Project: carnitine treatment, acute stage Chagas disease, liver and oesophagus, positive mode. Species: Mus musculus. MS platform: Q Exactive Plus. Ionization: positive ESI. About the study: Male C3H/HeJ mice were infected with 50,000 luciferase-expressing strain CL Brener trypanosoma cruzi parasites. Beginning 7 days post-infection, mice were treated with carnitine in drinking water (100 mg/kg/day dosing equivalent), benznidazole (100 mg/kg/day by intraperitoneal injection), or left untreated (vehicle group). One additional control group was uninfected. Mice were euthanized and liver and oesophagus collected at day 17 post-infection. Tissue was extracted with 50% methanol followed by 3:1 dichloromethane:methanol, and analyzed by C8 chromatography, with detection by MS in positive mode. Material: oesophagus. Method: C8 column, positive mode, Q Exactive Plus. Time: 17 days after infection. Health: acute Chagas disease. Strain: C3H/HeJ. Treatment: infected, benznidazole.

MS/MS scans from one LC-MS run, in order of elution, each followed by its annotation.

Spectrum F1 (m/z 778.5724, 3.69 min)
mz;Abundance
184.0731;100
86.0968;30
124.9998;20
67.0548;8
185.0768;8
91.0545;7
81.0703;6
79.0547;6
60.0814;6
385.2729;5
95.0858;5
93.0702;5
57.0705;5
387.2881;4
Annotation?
Best ion formula, uncertain: C45H81NO7P+.
Peak assignments: 387.2881: C25H39O3+ | 184.0731: C5H15NO4P+ | 124.9998: C2H6O4P+ | 95.0858: C7H11+ | 93.0702: C7H9+ | 91.0545: C7H7+ | 86.0968: C5H12N+ | 81.0703: C6H9+ | 79.0547: C6H7+ | 67.0548: C5H7+ | 60.0814: C3H10N+ | 57.0705: C4H9+

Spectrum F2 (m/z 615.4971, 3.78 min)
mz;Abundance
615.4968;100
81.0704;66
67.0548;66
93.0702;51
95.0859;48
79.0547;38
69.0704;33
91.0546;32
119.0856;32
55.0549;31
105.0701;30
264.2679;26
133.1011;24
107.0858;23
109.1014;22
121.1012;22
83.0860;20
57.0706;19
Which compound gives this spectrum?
Ion formula C39H67O5+; adduct and structure open.
Peak assignments: 615.4968: C39H67O5+ precursor | 133.1011: C10H13+ | 121.1012: C9H13+ | 119.0856: C9H11+ | 109.1014: C8H13+ | 107.0858: C8H11+ | 105.0701: C8H9+ | 95.0859: C7H11+ | 93.0702: C7H9+ | 91.0546: C7H7+ | 83.0860: C6H11+ | 81.0704: C6H9+ | 79.0547: C6H7+ | 69.0704: C5H9+ | 67.0548: C5H7+ | 57.0706: C4H9+ | 55.0549: C4H7+

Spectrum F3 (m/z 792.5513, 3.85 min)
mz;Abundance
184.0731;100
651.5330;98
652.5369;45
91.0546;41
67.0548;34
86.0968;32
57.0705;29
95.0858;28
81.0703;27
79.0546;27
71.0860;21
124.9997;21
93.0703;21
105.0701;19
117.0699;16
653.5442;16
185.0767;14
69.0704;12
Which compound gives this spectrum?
Ion formula C45H79NO8P+; adduct and structure open.
Peak assignments: 184.0731: C5H15NO4P+ | 124.9997: C2H6O4P+ | 117.0699: C9H9+ | 105.0701: C8H9+ | 95.0858: C7H11+ | 93.0703: C7H9+ | 91.0546: C7H7+ | 86.0968: C5H12N+ | 81.0703: C6H9+ | 79.0546: C6H7+ | 71.0860: C5H11+ | 69.0704: C5H9+ | 67.0548: C5H7+ | 57.0705: C4H9+

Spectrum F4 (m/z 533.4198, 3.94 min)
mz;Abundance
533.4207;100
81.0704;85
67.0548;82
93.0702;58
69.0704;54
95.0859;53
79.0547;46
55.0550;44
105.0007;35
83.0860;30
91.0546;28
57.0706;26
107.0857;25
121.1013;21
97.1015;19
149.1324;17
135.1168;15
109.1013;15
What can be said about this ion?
Ion formula C33H57O5+; adduct and structure open.
Peak assignments: 533.4207: C33H57O5+ precursor | 149.1324: C11H17+ | 135.1168: C10H15+ | 121.1013: C9H13+ | 109.1013: C8H13+ | 107.0857: C8H11+ | 97.1015: C7H13+ | 95.0859: C7H11+ | 93.0702: C7H9+ | 91.0546: C7H7+ | 83.0860: C6H11+ | 81.0704: C6H9+ | 79.0547: C6H7+ | 69.0704: C5H9+ | 67.0548: C5H7+ | 57.0706: C4H9+ | 55.0550: C4H7+

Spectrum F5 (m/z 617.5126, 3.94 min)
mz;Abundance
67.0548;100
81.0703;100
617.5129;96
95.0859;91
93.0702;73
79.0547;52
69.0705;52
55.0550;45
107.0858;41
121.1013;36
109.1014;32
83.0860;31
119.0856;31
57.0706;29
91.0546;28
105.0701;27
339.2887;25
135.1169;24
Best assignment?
Best ion formula, uncertain: C39H69O5+.
Peak assignments: 617.5129: C39H69O5+ precursor | 339.2887: C21H39O3+ | 135.1169: C10H15+ | 121.1013: C9H13+ | 119.0856: C9H11+ | 109.1014: C8H13+ | 107.0858: C8H11+ | 105.0701: C8H9+ | 95.0859: C7H11+ | 93.0702: C7H9+ | 91.0546: C7H7+ | 83.0860: C6H11+ | 81.0703: C6H9+ | 79.0547: C6H7+ | 69.0705: C5H9+ | 67.0548: C5H7+ | 57.0706: C4H9+ | 55.0550: C4H7+

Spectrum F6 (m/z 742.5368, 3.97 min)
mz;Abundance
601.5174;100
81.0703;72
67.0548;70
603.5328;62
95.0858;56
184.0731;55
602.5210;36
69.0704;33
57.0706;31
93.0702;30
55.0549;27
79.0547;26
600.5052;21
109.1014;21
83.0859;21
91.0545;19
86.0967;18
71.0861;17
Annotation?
Ion formula C41H77NO8P+; adduct and structure open. Class: Glycerophospholipids.
Peak assignments: 603.5328: C39H71O4+ (C2H6NO4P lost) | 601.5174: C39H69O4+ (C2H8NO4P lost) | 184.0731: C5H15NO4P+ | 109.1014: C8H13+ | 95.0858: C7H11+ | 93.0702: C7H9+ | 91.0545: C7H7+ | 86.0967: C5H12N+ | 83.0859: C6H11+ | 81.0703: C6H9+ | 79.0547: C6H7+ | 71.0861: C5H11+ | 69.0704: C5H9+ | 67.0548: C5H7+ | 57.0706: C4H9+ | 55.0549: C4H7+

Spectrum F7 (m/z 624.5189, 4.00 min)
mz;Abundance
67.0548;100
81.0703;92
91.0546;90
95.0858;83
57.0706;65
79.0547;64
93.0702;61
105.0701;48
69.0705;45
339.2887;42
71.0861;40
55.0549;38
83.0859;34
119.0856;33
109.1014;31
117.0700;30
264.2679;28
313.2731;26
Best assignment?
Ion formula C37H70NO6+; adduct and structure open.
Peak assignments: 339.2887: C21H39O3+ | 313.2731: C19H37O3+ | 264.2679: C18H34N+ | 119.0856: C9H11+ | 117.0700: C9H9+ | 109.1014: C8H13+ | 105.0701: C8H9+ | 95.0858: C7H11+ | 93.0702: C7H9+ | 91.0546: C7H7+ | 83.0859: C6H11+ | 81.0703: C6H9+ | 79.0547: C6H7+ | 71.0861: C5H11+ | 69.0705: C5H9+ | 67.0548: C5H7+ | 57.0706: C4H9+ | 55.0549: C4H7+

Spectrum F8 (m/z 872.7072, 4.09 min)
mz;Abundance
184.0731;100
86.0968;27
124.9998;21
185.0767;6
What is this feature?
Fragments are those of a phosphatidylcholine. Mass fits PC 42:1, C50H98NO8P, as [M+H]+.
Peak assignments: 184.0731: C5H15NO4P+ | 124.9998: C2H6O4P+ | 86.0968: C5H12N+

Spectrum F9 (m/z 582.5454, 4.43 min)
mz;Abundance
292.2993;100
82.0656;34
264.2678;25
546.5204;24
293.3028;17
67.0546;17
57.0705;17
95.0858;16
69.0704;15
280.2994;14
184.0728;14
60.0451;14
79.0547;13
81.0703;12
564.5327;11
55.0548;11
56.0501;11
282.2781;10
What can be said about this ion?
[M+H]+ of Cer 36:1;O3, C36H71NO4.
Peak assignments: 292.2993: C20H38N+ | 280.2994: C19H38N+ | 264.2678: C18H34N+ | 95.0858: C7H11+ | 82.0656: C5H8N+ | 81.0703: C6H9+ | 79.0547: C6H7+ | 69.0704: C5H9+ | 67.0546: C5H7+ | 60.0451: C2H6NO+ | 57.0705: C4H9+ | 56.0501: C3H6N+ | 55.0548: C4H7+

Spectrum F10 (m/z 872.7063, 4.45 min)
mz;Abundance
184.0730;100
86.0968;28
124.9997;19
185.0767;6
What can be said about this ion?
Lipid: PC 42:1 (C50H98NO8P, [M+H]+).
Peak assignments: 184.0730: C5H15NO4P+ | 124.9997: C2H6O4P+ | 86.0968: C5H12N+

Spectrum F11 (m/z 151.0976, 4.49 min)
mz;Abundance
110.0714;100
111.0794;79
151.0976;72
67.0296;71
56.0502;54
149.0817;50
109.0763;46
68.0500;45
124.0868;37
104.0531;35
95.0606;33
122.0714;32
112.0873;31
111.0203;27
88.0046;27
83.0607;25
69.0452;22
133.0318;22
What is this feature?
Ion formula C7H11N4+; adduct and structure open.
Peak assignments: 151.0976: C7H11N4+ precursor | 124.0868: C6H10N3+ (HCN lost) | 122.0714: C6H8N3+ (CH3N lost) | 112.0873: C5H10N3+ (C2HN lost) | 110.0714: C5H8N3+ (C2H3N lost) | 109.0763: C6H9N2+ (CH2N2 lost) | 95.0606: C5H7N2+ (C2H4N2 lost) | 83.0607: C4H7N2+ (C3H4N2 lost) | 69.0452: C3H5N2+ (C4H6N2 lost) | 68.0500: C4H6N+ (C3H5N3 lost) | 67.0296: C3H3N2+ (C4H8N2 lost) | 56.0502: C3H6N+ (C4H5N3 lost)

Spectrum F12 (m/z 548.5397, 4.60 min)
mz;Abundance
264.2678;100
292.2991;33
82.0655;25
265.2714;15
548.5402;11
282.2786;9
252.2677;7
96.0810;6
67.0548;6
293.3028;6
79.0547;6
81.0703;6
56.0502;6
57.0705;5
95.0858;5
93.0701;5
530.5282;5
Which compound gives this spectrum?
[M+H-H2O]+ of Cer 36:1;O2, C36H71NO3 (rule-based lipid annotation).
Peak assignments: 548.5402: C36H70NO2+ precursor | 530.5282: C36H68NO+ (H2O lost) | 292.2991: C20H38N+ | 282.2786: C18H36NO+ | 264.2678: C18H34N+ | 252.2677: C17H34N+ | 96.0810: C6H10N+ | 95.0858: C7H11+ | 93.0701: C7H9+ | 82.0655: C5H8N+ | 81.0703: C6H9+ | 79.0547: C6H7+ | 67.0548: C5H7+ | 57.0705: C4H9+ | 56.0502: C3H6N+

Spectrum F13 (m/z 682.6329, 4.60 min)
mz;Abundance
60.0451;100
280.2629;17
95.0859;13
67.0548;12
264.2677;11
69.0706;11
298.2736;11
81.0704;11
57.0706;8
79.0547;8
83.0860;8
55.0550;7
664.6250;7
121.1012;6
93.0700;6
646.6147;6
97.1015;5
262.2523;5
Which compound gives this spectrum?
Ion formula C42H84NO5+; adduct and structure open.
Peak assignments: 664.6250: C42H82NO4+ (H2O lost) | 646.6147: C42H80NO3+ (2 H2O lost) | 298.2736: C18H36NO2+ | 280.2629: C18H34NO+ | 264.2677: C18H34N+ | 262.2523: C18H32N+ | 121.1012: C9H13+ | 97.1015: C7H13+ | 95.0859: C7H11+ | 93.0700: C7H9+ | 83.0860: C6H11+ | 81.0704: C6H9+ | 79.0547: C6H7+ | 69.0706: C5H9+ | 67.0548: C5H7+ | 60.0451: C2H6NO+ | 57.0706: C4H9+ | 55.0550: C4H7+

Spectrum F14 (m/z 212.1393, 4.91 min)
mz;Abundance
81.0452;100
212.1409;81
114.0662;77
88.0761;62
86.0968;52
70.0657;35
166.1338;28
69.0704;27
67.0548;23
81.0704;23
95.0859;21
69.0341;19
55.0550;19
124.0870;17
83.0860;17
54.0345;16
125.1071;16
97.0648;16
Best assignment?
C10H18N3O2+; most likely C10H17N3O2 as [M+H]+. No structure assigned.
Ranked candidates for C10H17N3O2 [M+H]+: CCC(C)C(NCc1cnc[nH]1)C(=O)O (in silico), p=0.15 | other, p=0.85
Peak assignments: 212.1409: C10H18N3O2+ precursor | 166.1338: C9H16N3+ (CH2O2 lost) | 125.1071: C7H13N2+ (C3H5NO2 lost) | 124.0870: C6H10N3+ (C4H8O2 lost) | 114.0662: C4H8N3O+ (C6H10O lost) | 97.0648: C6H9O+ (C4H9N3O lost) | 95.0859: C7H11+ (C3H7N3O2 lost) | 88.0761: C4H10NO+ (C6H8N2O lost) | 86.0968: C5H12N+ (C5H6N2O2 lost) | 83.0860: C6H11+ (C4H7N3O2 lost) | 81.0704: C6H9+ (C4H9N3O2 lost) | 81.0452: C4H5N2+ (C6H13NO2 lost) | 70.0657: C4H8N+ (C6H10N2O2 lost) | 69.0704: C5H9+ (C5H9N3O2 lost) | 69.0341: C4H5O+ (C6H13N3O lost) | 67.0548: C5H7+ (C5H11N3O2 lost) | 55.0550: C4H7+ (C6H11N3O2 lost) | 54.0345: C3H4N+ (C7H14N2O2 lost)

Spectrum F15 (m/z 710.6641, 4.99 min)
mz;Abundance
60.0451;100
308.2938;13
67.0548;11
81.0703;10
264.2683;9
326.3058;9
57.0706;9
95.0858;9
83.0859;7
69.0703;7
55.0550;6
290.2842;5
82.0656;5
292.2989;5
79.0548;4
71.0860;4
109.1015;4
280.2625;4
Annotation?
Ion formula C44H88NO5+; adduct and structure open. Class: Sphingolipids.
Peak assignments: 326.3058: C20H40NO2+ | 308.2938: C20H38NO+ | 290.2842: C20H36N+ | 264.2683: C18H34N+ | 109.1015: C8H13+ | 95.0858: C7H11+ | 83.0859: C6H11+ | 82.0656: C5H8N+ | 81.0703: C6H9+ | 79.0548: C6H7+ | 71.0860: C5H11+ | 69.0703: C5H9+ | 67.0548: C5H7+ | 60.0451: C2H6NO+ | 57.0706: C4H9+ | 55.0550: C4H7+

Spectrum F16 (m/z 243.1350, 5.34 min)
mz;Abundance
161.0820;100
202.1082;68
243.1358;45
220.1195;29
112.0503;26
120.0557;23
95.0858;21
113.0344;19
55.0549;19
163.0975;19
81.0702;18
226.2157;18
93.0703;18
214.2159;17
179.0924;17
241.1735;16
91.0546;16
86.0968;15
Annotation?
Ion formula C12H15N6+; adduct and structure open. This ion alone may not settle the call.
Peak assignments: 243.1358: C12H15N6+ precursor | 202.1082: C10H12N5+ (C2H3N lost) | 163.0975: C8H11N4+ (C4H4N2 lost) | 161.0820: C8H9N4+ (C4H6N2 lost) | 120.0557: C6H6N3+ (C6H9N3 lost) | 95.0858: C7H11+ (C5H4N6 lost) | 93.0703: C7H9+ (C5H6N6 lost) | 91.0546: C7H7+ (C5H8N6 lost) | 81.0702: C6H9+ (C6H6N6 lost) | 55.0549: C4H7+ (C8H8N6 lost)

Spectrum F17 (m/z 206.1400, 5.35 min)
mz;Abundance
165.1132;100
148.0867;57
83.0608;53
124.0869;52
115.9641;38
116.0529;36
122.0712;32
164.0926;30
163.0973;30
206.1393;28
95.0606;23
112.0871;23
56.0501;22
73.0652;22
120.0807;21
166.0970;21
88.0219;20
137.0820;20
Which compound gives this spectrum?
Ion formula C10H16N5+; adduct and structure open.
Peak assignments: 206.1393: C10H16N5+ precursor | 165.1132: C8H13N4+ (C2H3N lost) | 164.0926: C7H10N5+ (C3H6 lost) | 163.0973: C8H11N4+ (C2H5N lost) | 148.0867: C8H10N3+ (C2H6N2 lost) | 137.0820: C6H9N4+ (C4H7N lost) | 124.0869: C6H10N3+ (C4H6N2 lost) | 122.0712: C6H8N3+ (C4H8N2 lost) | 120.0807: C8H10N+ (C2H6N4 lost) | 112.0871: C5H10N3+ (C5H6N2 lost) | 95.0606: C5H7N2+ (C5H9N3 lost) | 83.0608: C4H7N2+ (C6H9N3 lost) | 56.0501: C3H6N+ (C7H10N4 lost)

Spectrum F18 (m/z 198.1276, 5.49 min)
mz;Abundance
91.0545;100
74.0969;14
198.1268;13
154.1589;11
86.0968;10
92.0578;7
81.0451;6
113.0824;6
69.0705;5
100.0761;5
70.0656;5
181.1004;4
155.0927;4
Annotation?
Ion formula C14H16N+; adduct and structure open.
Peak assignments: 198.1268: C14H16N+ precursor | 91.0545: C7H7+ (C7H9N lost) | 70.0656: C4H8N+ (C10H8 lost) | 69.0705: C5H9+ (C9H7N lost)

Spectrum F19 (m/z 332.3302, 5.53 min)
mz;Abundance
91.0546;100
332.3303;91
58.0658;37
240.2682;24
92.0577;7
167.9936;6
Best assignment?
Ion formula C23H42N+; adduct and structure open.
Peak assignments: 332.3303: C23H42N+ precursor | 240.2682: C16H34N+ (C7H8 lost) | 91.0546: C7H7+ | 58.0658: C3H8N+

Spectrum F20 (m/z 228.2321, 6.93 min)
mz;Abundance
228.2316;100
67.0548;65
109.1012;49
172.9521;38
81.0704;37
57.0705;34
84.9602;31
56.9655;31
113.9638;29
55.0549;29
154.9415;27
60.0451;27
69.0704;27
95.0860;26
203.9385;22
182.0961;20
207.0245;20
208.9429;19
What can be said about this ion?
Ion formula C14H30NO+; adduct and structure open.
Peak assignments: 228.2316: C14H30NO+ precursor | 109.1012: C8H13+ (C6H17NO lost) | 95.0860: C7H11+ (C7H19NO lost) | 81.0704: C6H9+ (C8H21NO lost) | 69.0704: C5H9+ (C9H21NO lost) | 67.0548: C5H7+ (C9H23NO lost) | 57.0705: C4H9+ (C10H21NO lost) | 55.0549: C4H7+ (C10H23NO lost)

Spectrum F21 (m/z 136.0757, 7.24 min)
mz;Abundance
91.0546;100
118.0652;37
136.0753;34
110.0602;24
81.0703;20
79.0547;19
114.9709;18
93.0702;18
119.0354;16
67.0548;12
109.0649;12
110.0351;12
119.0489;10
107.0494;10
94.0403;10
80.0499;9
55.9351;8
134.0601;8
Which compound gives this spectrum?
Ion formula C8H10NO+; adduct and structure open.
Peak assignments: 136.0753: C8H10NO+ precursor | 119.0489: C8H7O+ (NH3 lost) | 118.0652: C8H8N+ (H2O lost) | 110.0602: C6H8NO+ (C2H2 lost) | 109.0649: C7H9O+ (HCN lost) | 107.0494: C7H7O+ (CH3N lost) | 93.0702: C7H9+ (HNCO lost) | 91.0546: C7H7+ (CH3NO lost) | 81.0703: C6H9+ (C2HNO lost) | 80.0499: C5H6N+ (C3H4O lost) | 79.0547: C6H7+ (C2H3NO lost) | 67.0548: C5H7+ (C3H3NO lost)
